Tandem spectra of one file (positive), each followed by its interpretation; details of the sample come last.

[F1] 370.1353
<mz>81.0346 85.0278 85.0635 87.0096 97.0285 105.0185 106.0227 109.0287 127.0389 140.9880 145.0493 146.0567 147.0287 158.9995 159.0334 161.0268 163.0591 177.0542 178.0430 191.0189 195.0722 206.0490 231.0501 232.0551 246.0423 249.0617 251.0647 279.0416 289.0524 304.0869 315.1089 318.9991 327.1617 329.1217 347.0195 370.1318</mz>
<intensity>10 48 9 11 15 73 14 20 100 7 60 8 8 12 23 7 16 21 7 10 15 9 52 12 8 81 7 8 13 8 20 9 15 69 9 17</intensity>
<label>"C5H5O+" "C4H5O2+" "C5H9O+" "" "C5H5O2+" "C3H5O4+" "" "C6H5O2+" "C6H7O3+" "" "C6H9O4+" "" "C5H7O5+" "" "" "" "C6H11O5+" "C10H9O3+" "" "C6H7O7+" "" "" "" "" "" "C9H13O8+" "" "" "C11H13O9+ (loss of C2H11NO2)" "C8H18NO11+ (loss of C5H6)" "" "" "" "" "" "C13H24NO11+ (precursor)"</label>
Call: Ion C13H24NO11+, likely [M+NH4]+ of C13H20O11; structure open. RT = 79 s

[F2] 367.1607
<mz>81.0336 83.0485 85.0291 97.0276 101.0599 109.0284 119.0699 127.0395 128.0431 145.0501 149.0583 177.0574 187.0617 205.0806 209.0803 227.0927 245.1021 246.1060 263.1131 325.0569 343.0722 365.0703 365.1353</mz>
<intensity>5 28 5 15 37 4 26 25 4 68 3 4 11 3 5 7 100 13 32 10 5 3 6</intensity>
<label>"C5H5O+" "C5H7O+" "C4H5O2+" "C5H5O2+" "C5H9O2+" "" "C5H11O3+" "C6H7O3+" "" "C6H9O4+" "" "" "" "" "" "" "C11H17O6+" "" "C11H19O7+" "" "" "" ""</label>
Call: Ion C15H27O10+, likely [M+H]+ of C15H26O10; structure open. Likely class: Saccharolipids. RT = 108 s

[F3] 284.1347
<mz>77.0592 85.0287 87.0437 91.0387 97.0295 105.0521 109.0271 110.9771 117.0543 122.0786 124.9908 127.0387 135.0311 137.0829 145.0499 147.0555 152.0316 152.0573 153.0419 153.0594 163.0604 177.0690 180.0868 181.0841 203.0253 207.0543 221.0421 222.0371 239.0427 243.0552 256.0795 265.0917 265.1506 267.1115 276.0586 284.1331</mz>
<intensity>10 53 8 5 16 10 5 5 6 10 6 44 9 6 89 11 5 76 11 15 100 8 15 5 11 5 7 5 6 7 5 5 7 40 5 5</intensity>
<label>"C3H9O2+" "C4H5O2+" "C4H7O2+" "C3H7O3+" "C5H5O2+" "" "C6H5O2+" "" "C5H9O3+" "" "" "C6H7O3+" "" "" "C6H9O4+" "" "" "" "" "" "C6H11O5+" "" "C6H14NO5+" "" "" "" "" "" "" "" "" "" "" "" "" "C10H22NO8+ (precursor)"</label>
Call: Ion C10H22NO8+, likely [M+NH4]+ of C10H18O8; structure open. RT = 34 s

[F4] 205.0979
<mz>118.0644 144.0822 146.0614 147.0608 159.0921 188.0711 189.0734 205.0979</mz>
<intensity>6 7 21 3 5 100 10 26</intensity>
<label>"C8H8N+ (loss of C3H5NO2)" "" "" "" "C10H11N2+ (loss of CH2O2)" "C11H10NO2+ (loss of NH3)" "" "C11H13N2O2+ (precursor)"</label>
Call: [M+H]+ of Tryptophan (C11H12N2O2); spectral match. NC(Cc1c[nH]c2ccccc12)C(=O)O The spectrum does not separate it from O=C(O)CNCc1c[nH]c2ccccc12. Compound class: Organoheterocyclic compounds / Indoles and derivatives. RT = 80 s

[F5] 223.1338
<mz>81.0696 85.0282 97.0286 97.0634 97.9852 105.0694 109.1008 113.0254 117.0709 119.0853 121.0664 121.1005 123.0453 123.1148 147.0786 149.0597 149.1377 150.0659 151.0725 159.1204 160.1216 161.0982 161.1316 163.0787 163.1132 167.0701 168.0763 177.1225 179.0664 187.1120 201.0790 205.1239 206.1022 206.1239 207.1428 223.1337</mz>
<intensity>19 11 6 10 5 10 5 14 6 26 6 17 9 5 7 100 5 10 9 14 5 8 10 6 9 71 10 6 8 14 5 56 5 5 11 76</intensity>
<label>"C6H9+" "C4H5O2+" "C5H5O2+" "C6H9O+" "" "C8H9+" "C8H13+" "" "C9H9+" "C9H11+" "" "C9H13+" "" "" "" "C9H9O2+ (loss of C4H10O)" "" "" "" "" "" "" "C12H17+ (loss of CH2O3)" "" "" "C9H11O3+ (loss of C4H8)" "" "" "" "C13H15O+ (loss of 2 H2O)" "" "" "" "" "" "C13H19O3+ (precursor)"</label>
Call: Composition C13H19O3+; not identified further. RT = 114 s

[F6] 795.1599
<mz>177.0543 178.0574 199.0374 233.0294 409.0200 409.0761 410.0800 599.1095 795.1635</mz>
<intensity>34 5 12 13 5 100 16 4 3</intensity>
<label>"C10H9O3+" "" "" "C8H9O8+" "" "" "" "" "C32H36NaO22+ (precursor)"</label>
Call: Composition C32H36NaO22+; not identified further. Likely class: Organooxygen compounds. RT = 91 s

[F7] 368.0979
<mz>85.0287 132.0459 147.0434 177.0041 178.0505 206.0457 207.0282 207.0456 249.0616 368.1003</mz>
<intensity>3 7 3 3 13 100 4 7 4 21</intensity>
<label>"" "" "" "" "C9H8NO3+" "C10H8NO4+" "" "" "" "C16H18NO9+ (precursor)"</label>
Call: Ion C16H18NO9+, likely [M+H]+ of C16H17NO9; structure open. RT = 75 s.
Candidates for C16H17NO9 [M+H]+, with the chance of each: Xanthurenate-8-O-glucoside, O=C(O)c1cc(O)c2cccc(OC3OC(CO)C(O)C(O)C3O)c2n1 0.18 | O=C(O)c1cc(OC2OC(CO)C(O)C(O)C2O)c2cccc(O)c2n1 0.03 | not listed 0.79

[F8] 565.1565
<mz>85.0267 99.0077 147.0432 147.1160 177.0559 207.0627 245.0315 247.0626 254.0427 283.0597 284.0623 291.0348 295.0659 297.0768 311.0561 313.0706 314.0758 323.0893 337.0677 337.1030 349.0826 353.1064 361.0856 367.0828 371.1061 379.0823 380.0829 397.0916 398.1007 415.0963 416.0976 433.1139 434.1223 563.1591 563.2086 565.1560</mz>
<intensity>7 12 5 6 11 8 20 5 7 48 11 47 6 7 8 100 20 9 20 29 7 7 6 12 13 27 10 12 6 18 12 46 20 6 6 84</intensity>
<label>"" "C4H3O3+" "C9H7O2+" "C11H15+" "C10H9O3+" "" "" "" "" "C16H11O5+" "" "C10H11O10+" "C10H15O10+" "C17H13O5+" "C17H11O6+" "C17H13O6+" "" "C19H15O5+" "C19H13O6+" "" "" "C13H21O11+" "" "C20H15O7+" "" "" "" "C21H17O8+" "" "" "" "C21H21O10+" "" "" "" "C26H29O14+ (precursor)"</label>
Call: Ion C26H29O14+, likely [M+H]+ of C26H28O14; structure open. RT = 111 s

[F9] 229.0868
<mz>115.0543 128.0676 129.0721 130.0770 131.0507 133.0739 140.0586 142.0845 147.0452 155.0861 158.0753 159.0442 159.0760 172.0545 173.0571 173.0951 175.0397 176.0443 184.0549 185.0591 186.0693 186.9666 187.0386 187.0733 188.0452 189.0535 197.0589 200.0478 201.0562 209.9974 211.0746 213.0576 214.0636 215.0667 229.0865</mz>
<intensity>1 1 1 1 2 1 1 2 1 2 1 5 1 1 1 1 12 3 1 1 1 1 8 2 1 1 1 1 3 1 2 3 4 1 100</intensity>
<label>"C9H7+" "" "" "" "" "" "" "" "C9H7O2+ (loss of C5H6O)" "C12H11+ (loss of C2H2O3)" "" "C10H7O2+ (loss of C4H6O)" "" "" "" "C12H13O+ (loss of C2O2)" "C10H7O3+ (loss of C4H6)" "" "" "C12H9O2+ (loss of C2H4O)" "" "" "C11H7O3+ (loss of C3H6)" "" "" "C11H9O3+ (loss of C3H4)" "C13H9O2+ (loss of CH4O)" "" "" "" "C14H11O2+ (loss of H2O)" "" "" "" "C14H13O3+ (precursor)"</label>
Call: Ion C14H13O3+, likely [M+H]+ of C14H12O3; structure open. RT = 20 s.
Candidates for C14H12O3 [M+H]+, with the chance of each: Seselin, CC1(C)C=Cc2c(ccc3ccc(=O)oc23)O1 0.19 | Xanthyletin, CC1(C)C=Cc2cc3ccc(=O)oc3cc2O1 0.11 | not listed 0.70

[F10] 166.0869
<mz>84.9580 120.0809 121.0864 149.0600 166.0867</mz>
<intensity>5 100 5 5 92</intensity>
<label>"" "C8H10N+ phenylalanine immonium" "" "C9H9O2+ (loss of NH3)" "C9H12NO2+ (precursor)"</label>
Call: Best structure, with high confidence: Phenylalanine, NC(Cc1ccccc1)C(=O)O (C9H11NO2, [M+H]+). Likely class: Carboxylic acids and derivatives. RT = 42 s.
Candidates for C9H11NO2 [M+H]+, with the chance of each: Phenylalanine, NC(Cc1ccccc1)C(=O)O 0.92 | not listed 0.08

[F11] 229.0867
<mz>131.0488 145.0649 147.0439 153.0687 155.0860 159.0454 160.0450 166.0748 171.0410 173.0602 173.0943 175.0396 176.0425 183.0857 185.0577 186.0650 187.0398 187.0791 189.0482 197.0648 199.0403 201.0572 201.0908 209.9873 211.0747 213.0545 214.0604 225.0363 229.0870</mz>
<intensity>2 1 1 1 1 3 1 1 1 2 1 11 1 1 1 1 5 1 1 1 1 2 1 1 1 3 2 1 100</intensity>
<label>"C9H7O+ (loss of C5H6O2)" "C10H9O+ (loss of C4H4O2)" "C9H7O2+ (loss of C5H6O)" "C12H9+ (loss of C2H4O3)" "C12H11+ (loss of C2H2O3)" "" "" "" "" "C11H9O2+ (loss of C3H4O)" "C12H13O+ (loss of C2O2)" "C10H7O3+ (loss of C4H6)" "" "" "" "" "C11H7O3+ (loss of C3H6)" "" "" "" "C12H7O3+ (loss of C2H6)" "" "C13H13O2+ (loss of CO)" "" "C14H11O2+ (loss of H2O)" "C13H9O3+ (loss of CH4)" "" "" "C14H13O3+ (precursor)"</label>
Call: Composition C14H13O3+; not identified further. RT = 54 s

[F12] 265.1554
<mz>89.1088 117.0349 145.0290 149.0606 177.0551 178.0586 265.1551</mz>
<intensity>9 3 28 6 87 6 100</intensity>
<label>"" "" "C9H5O2+" "C9H9O2+ (*C=Cc1ccc(O)c(OC)c1)" "C10H9O3+ feruloyl acylium" "" "C14H21N2O3+ (precursor)"</label>
Call: Level 2: Feruloylputrescine | C14H20N2O3 | [M+H]+ | COc1cc(C=CC(=O)NCCCCN)ccc1O. Class: Cinnamic acids and derivatives. RT = 83 s

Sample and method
Source: Citrus sinensis
Acquired on: maXis 4G
Preparation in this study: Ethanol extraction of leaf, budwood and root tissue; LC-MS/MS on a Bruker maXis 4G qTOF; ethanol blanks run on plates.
This injection: material: Leaf; setting: orchard grove; extract: ethanol; disease rating: 3; genotype: rootstock Swingle; strain: Hamlin scion
Project: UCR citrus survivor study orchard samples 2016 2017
